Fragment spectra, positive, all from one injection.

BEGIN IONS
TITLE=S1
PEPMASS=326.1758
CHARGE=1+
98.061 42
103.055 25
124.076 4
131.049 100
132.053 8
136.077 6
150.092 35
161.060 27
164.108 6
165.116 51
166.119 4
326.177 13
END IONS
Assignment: Ion formula C20H24NO3+; adduct and structure open. Likely class: Benzodioxoles. RT = 397 s

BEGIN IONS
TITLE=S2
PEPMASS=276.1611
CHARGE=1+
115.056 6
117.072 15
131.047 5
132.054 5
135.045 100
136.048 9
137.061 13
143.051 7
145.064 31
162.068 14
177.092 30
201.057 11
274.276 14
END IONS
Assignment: Ion formula C16H22NO3+; adduct and structure open. RT = 349 s

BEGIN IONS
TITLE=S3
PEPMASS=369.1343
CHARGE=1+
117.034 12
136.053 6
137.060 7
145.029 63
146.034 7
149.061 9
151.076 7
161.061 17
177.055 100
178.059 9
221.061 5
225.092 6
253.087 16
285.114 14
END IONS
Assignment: [M+H]+, C21H20O6, COc1cc(C=CC(=O)CC(=O)C=Cc2ccc(O)c(OC)c2)ccc1O, curcumin [level 2] Alternative with the same formula: COc1cc(C=CC(=O)C=C(O)C=Cc2ccc(O)c(OC)c2)ccc1O. Belongs to Phenylpropanoids and polyketides / Diarylheptanoids. RT = 369 s

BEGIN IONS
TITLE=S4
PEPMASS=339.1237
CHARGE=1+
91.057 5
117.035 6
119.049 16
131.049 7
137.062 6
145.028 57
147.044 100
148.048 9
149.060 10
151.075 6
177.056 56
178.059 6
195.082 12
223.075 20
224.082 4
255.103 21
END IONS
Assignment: Putatively Demethoxycurcumin (C20H18O5, [M+H]+): c1cc(O)c(OC)cc1C=CC(=O)CC(=O)C=Cc1ccc(O)cc1. (Phenylpropanoids and polyketides / Diarylheptanoids). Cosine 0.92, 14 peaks. RT = 364 s

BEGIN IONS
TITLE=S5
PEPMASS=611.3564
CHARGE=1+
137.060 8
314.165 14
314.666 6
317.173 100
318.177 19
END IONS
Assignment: Ion formula C34H52NaO8+; adduct and structure open. Likely class: Phenols. RT = 343 s

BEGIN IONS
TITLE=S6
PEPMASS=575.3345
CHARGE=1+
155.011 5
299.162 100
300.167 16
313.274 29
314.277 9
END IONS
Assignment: Ion formula C34H48NaO6+; adduct and structure open. RT = 404 s

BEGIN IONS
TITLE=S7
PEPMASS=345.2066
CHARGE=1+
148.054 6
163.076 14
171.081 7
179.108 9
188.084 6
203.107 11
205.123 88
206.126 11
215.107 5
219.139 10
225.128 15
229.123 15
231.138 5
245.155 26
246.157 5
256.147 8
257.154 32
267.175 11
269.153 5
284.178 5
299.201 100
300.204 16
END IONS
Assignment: Ion C21H29O4+, likely [M+H]+ of C21H28O4; structure open. Likely class: Prenol lipids. RT = 411 s

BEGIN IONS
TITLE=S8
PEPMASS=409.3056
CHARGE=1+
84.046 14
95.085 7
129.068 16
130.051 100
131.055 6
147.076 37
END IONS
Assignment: FA 18:2 amide of glutamine, C23H40N2O4, [M+H]+ (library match). Compound class: N-acyl amide. RT = 431 s

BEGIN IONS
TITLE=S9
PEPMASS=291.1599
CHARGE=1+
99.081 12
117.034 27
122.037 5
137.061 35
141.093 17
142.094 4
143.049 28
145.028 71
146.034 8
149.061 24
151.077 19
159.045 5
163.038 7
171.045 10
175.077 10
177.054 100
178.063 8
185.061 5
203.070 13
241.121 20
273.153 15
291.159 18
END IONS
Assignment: Ion formula C17H23O4+; adduct and structure open. RT = 429 s

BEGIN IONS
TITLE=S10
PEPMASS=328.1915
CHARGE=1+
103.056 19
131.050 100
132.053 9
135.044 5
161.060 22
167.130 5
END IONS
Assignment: Ion formula C20H26NO3+; adduct and structure open. Likely class: Benzodioxoles. RT = 408 s

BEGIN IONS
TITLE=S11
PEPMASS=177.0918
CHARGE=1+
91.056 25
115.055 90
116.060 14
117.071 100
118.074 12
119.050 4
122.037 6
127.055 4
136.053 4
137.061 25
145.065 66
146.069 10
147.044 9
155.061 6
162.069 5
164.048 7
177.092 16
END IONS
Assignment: Ion formula C11H13O2+; adduct and structure open. RT = 343 s

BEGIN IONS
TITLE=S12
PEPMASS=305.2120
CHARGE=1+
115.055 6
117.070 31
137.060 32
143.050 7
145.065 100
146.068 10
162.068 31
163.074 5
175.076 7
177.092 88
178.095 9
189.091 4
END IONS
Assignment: Ion formula C19H29O3+; adduct and structure open. Likely class: Phenols. RT = 393 s

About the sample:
Source given for the study: food metagenome
Instrument: maXis
Material: Mushrooms_cooked_from_fresh_NS_as_to_fat_added_in_cooking
Food category: food_source_plant
Extract: ethanol-water (19:1)
Setting: solid material, frozen
Method: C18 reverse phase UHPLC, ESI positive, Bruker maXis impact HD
Study: GFOP - Food - Beverage - Data set 1
Keywords: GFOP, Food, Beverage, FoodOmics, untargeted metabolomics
